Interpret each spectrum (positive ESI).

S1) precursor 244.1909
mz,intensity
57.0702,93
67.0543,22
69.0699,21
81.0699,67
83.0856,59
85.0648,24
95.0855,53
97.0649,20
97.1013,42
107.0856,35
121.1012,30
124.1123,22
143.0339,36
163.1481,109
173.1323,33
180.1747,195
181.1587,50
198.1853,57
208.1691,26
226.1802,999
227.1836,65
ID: C13H26NO3+; most likely C13H25NO3 as [M+H]+. No structure assigned. Confidence 0.98. Eluted at 4.5 min.
Assigned peaks: 57.0702: C4H9+ (C9H17NO3 lost); 81.0699: C6H9+ (C7H17NO3 lost); 83.0856: C6H11+ (C7H15NO3 lost); 95.0855: C7H11+ (C6H15NO3 lost); 97.1013: C7H13+ (C6H13NO3 lost); 163.1481: C12H19+ (CH7NO3 lost); 180.1747: C12H22N+ (CH2O2 + H2O lost); 181.1587: C12H21O+ (CH5NO2 lost); 198.1853: C12H24NO+ (CH2O2 lost); 226.1802: C13H24NO2+ (H2O lost)
Candidates for C13H25NO3 [M+H]+, with the chance of each: 0.21 13-amino-13-oxotridecanoic acid, NC(=O)CCCCCCCCCCCC(=O)O (in silico); 0.79 something else

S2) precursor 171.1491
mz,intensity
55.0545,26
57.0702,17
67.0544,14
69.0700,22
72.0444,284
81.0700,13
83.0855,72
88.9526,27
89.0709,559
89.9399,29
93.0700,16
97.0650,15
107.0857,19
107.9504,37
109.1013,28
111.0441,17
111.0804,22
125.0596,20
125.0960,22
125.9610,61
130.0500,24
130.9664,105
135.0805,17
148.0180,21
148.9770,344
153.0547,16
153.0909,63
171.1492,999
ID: Composition C9H19N2O+; not identified further. Confidence 0.96. Eluted at 4.8 min.
Assigned peaks: 55.0545: C4H7+ (C5H12N2O lost); 72.0444: C3H6NO+ (C6H13N lost); 83.0855: C6H11+ (C3H8N2O lost); 89.0709: C3H9N2O+ (C6H10 lost); 109.1013: C8H13+ (CH6N2O lost); 125.0960: C8H13O+ (CH6N2 lost); 171.1492: precursor
Candidates for C9H18N2O [M+H]+, with the chance of each: 0.19 3-Cyclohexyl-1,1-dimethylurea, CN(C)C(=O)NC1CCCCC1; 0.81 something else

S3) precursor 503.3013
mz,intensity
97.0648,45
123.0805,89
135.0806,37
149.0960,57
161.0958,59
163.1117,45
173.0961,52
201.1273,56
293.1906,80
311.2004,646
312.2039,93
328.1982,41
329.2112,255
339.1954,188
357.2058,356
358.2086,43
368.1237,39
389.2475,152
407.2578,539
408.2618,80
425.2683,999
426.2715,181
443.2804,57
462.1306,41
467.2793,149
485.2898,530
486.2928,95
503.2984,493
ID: Composition C29H43O7+; not identified further. Confidence 0.99. Eluted at 4.6 min.
Assigned peaks: 97.0648: C6H9O+; 123.0805: C8H11O+; 149.0960: C10H13O+; 161.0958: C11H13O+; 163.1117: C11H15O+; 173.0961: C12H13O+; 201.1273: C14H17O+; 293.1906: C21H25O+; 311.2004: C21H27O2+ (C8H16O5 lost); 329.2112: C21H29O3+ (C8H14O4 lost); 339.1954: C22H27O3+ (C7H16O4 lost); 357.2058: C22H29O4+ (C7H14O3 lost); 389.2475: C27H33O2+ (C2H10O5 lost); 407.2578: C27H35O3+ (C2H8O4 lost); 425.2683: C27H37O4+ (C2H6O3 lost); 443.2804: C27H39O5+ (C2H4O2 lost); 467.2793: C29H39O5+ (2 H2O lost); 485.2898: C29H41O6+ (H2O lost); 503.2984: precursor

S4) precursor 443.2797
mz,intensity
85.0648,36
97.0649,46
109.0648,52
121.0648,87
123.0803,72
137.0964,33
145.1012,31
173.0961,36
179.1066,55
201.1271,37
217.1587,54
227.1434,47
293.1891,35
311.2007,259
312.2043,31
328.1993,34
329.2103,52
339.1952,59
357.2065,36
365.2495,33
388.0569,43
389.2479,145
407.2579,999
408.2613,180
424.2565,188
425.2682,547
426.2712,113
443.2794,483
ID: Composition C27H39O5+; not identified further. Confidence 1.00. Eluted at 4.4 min.
Assigned peaks: 97.0649: C6H9O+; 109.0648: C7H9O+; 121.0648: C8H9O+; 123.0803: C8H11O+; 179.1066: C11H15O2+; 217.1587: C15H21O+; 227.1434: C16H19O+; 311.2007: C21H27O2+ (C6H12O3 lost); 329.2103: C21H29O3+ (C6H10O2 lost); 339.1952: C22H27O3+ (C5H12O2 lost); 389.2479: C27H33O2+ (3 H2O lost); 407.2579: C27H35O3+ (2 H2O lost); 425.2682: C27H37O4+ (H2O lost); 443.2794: precursor

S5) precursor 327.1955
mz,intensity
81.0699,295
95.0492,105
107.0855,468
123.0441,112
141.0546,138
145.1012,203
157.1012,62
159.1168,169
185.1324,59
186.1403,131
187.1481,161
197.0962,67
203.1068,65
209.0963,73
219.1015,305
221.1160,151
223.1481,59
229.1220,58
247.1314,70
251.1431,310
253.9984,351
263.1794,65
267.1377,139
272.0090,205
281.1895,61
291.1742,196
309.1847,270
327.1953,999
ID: Composition C21H27O3+; not identified further. Confidence 1.00. Eluted at 4.9 min.
Assigned peaks: 81.0699: C6H9+; 95.0492: C6H7O+; 107.0855: C8H11+; 123.0441: C7H7O2+; 141.0546: C7H9O3+ (C14H18 lost); 145.1012: C11H13+ (C10H14O3 lost); 157.1012: C12H13+ (C9H14O3 lost); 159.1168: C12H15+ (C9H12O3 lost); 185.1324: C14H17+ (C7H10O3 lost); 186.1403: C14H18+•; 187.1481: C14H19+ (C7H8O3 lost); 197.0962: C14H13O+ (C7H14O2 lost); 203.1068: C13H15O2+ (C8H12O lost); 209.0963: C15H13O+ (C6H14O2 lost); 219.1015: C13H15O3+ (C8H12 lost); 223.1481: C17H19+ (C4H8O3 lost); 229.1220: C15H17O2+ (C6H10O lost); 251.1431: C18H19O+ (C3H8O2 lost); 263.1794: C20H23+ (CH2O2 + H2O lost); 267.1377: C18H19O2+ (C3H8O lost); 281.1895: C20H25O+ (CH2O2 lost); 291.1742: C21H23O+ (2 H2O lost); 309.1847: C21H25O2+ (H2O lost); 327.1953: precursor

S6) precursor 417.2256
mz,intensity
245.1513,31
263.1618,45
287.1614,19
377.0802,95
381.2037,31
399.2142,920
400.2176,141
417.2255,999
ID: C22H34NaO6+; most likely C22H34O6 as [M+Na]+. No structure assigned. Likely class: Prenol lipids. Confidence 0.91. Eluted at 4.9 min.
Assigned peaks: 263.1618: C14H24NaO3+ (C8H10O3 lost); 399.2142: C22H32NaO5+ (H2O lost); 417.2255: precursor

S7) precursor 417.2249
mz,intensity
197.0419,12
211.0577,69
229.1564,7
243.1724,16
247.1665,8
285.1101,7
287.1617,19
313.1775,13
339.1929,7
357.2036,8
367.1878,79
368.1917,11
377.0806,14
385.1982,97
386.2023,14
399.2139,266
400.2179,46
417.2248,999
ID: C22H34NaO6+; most likely C22H34O6 as [M+Na]+. No structure assigned. Confidence 0.98. Eluted at 4.4 min.
Assigned peaks: 197.0419: C7H10NaO5+; 211.0577: C8H12NaO5+; 243.1724: C15H24NaO+ (C7H10O5 lost); 287.1617: C16H24NaO3+ (C6H10O3 lost); 313.1775: C18H26NaO3+ (C4H8O3 lost); 385.1982: C21H30NaO5+ (CH4O lost); 399.2139: C22H32NaO5+ (H2O lost); 417.2248: precursor

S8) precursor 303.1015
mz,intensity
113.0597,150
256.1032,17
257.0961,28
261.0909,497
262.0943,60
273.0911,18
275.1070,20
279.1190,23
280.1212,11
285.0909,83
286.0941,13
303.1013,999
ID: Composition C20H15O3+; not identified further. Confidence 1.00. Eluted at 4.8 min.
Assigned peaks: 257.0961: C19H13O+ (CH2O2 lost); 261.0909: C18H13O2+ (C2H2O lost); 285.0909: C20H13O2+ (H2O lost); 303.1013: precursor

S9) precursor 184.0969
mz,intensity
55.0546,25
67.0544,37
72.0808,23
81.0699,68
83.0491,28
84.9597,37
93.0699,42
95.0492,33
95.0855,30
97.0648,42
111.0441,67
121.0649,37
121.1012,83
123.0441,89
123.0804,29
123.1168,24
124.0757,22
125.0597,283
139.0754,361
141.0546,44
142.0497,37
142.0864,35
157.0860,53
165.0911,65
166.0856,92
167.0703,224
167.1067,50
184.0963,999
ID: Composition C9H14NO3+; not identified further. Confidence 1.00. Eluted at 4.4 min.
Assigned peaks: 55.0546: C4H7+ (C5H7NO3 lost); 67.0544: C5H7+ (C4H7NO3 lost); 72.0808: C4H10N+ (C5H4O3 lost); 81.0699: C6H9+ (C3H5NO3 lost); 83.0491: C5H7O+ (C4H7NO2 lost); 93.0699: C7H9+ (C2H5NO3 lost); 95.0492: C6H7O+ (C3H7NO2 lost); 95.0855: C7H11+ (C2H3NO3 lost); 97.0648: C6H9O+ (C3H5NO2 lost); 111.0441: C6H7O2+ (C3H7NO lost); 121.0649: C8H9O+ (CH5NO2 lost); 123.0441: C7H7O2+ (C2H7NO lost); 123.0804: C8H11O+ (CH3NO2 lost); 124.0757: C7H10NO+ (C2H4O2 lost); 125.0597: C7H9O2+ (C2H5NO lost); 139.0754: C8H11O2+ (CH3NO lost); 141.0546: C7H9O3+ (C2H5N lost); 142.0497: C6H8NO3+ (C3H6 lost); 142.0864: C7H12NO2+ (C2H2O lost); 157.0860: C8H13O3+ (HCN lost); 166.0856: C9H12NO2+ (H2O lost); 167.0703: C9H11O3+ (NH3 lost); 184.0963: precursor

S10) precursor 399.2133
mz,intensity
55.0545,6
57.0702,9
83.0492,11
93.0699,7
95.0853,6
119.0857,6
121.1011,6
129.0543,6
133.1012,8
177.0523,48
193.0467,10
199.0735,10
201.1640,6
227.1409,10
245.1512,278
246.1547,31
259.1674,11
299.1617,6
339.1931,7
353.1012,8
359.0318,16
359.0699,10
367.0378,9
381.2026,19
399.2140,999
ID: C22H32NaO5+; most likely C22H32O5 as [M+Na]+. No structure assigned. Confidence 0.94. Eluted at 4.7 min.
Assigned peaks: 177.0523: C8H10NaO3+; 245.1512: C14H22NaO2+ (C8H10O3 lost); 381.2026: C22H30NaO4+ (H2O lost); 399.2140: precursor

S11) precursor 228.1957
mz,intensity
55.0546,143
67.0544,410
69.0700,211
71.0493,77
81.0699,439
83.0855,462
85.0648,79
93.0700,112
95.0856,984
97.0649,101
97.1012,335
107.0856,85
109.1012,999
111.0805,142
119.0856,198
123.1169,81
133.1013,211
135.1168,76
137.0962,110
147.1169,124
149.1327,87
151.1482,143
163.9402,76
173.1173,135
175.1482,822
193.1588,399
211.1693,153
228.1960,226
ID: Composition C13H26NO2+; not identified further. Confidence 1.00. Eluted at 4.9 min.
Assigned peaks: 55.0546: C4H7+ (C9H19NO2 lost); 67.0544: C5H7+ (C8H19NO2 lost); 69.0700: C5H9+ (C8H17NO2 lost); 71.0493: C4H7O+ (C9H19NO lost); 81.0699: C6H9+ (C7H17NO2 lost); 83.0855: C6H11+ (C7H15NO2 lost); 85.0648: C5H9O+ (C8H17NO lost); 93.0700: C7H9+ (C6H17NO2 lost); 95.0856: C7H11+ (C6H15NO2 lost); 97.0649: C6H9O+ (C7H17NO lost); 97.1012: C7H13+ (C6H13NO2 lost); 107.0856: C8H11+ (C5H15NO2 lost); 109.1012: C8H13+ (C5H13NO2 lost); 111.0805: C7H11O+ (C6H15NO lost); 119.0856: C9H11+ (C4H15NO2 lost); 123.1169: C9H15+ (C4H11NO2 lost); 133.1013: C10H13+ (C3H13NO2 lost); 135.1168: C10H15+ (C3H11NO2 lost); 147.1169: C11H15+ (C2H11NO2 lost); 149.1327: C11H17+ (C2H9NO2 lost); 151.1482: C11H19+ (C2H7NO2 lost); 175.1482: C13H19+ (2 H2O + NH3 lost); 193.1588: C13H21O+ (H2O + NH3 lost); 211.1693: C13H23O2+ (NH3 lost); 228.1960: precursor

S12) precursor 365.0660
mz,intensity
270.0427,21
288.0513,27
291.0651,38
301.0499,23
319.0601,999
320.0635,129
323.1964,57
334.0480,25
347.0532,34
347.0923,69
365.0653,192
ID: Composition C20H13O7+; not identified further. Confidence 0.91. Eluted at 4.7 min.
Assigned peaks: 319.0601: C19H11O5+ (CH2O2 lost); 365.0653: precursor

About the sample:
Acquired on: Q Exactive
Sample: method: C18 reverse phase, positive ESI, Q Exactive; extract: ethyl acetate; run type: standard; material: altertoxin II
Title: Chemical and Genetic Fungal Diversity
Keywords: LCMS, ALTERNARIA
MassIVE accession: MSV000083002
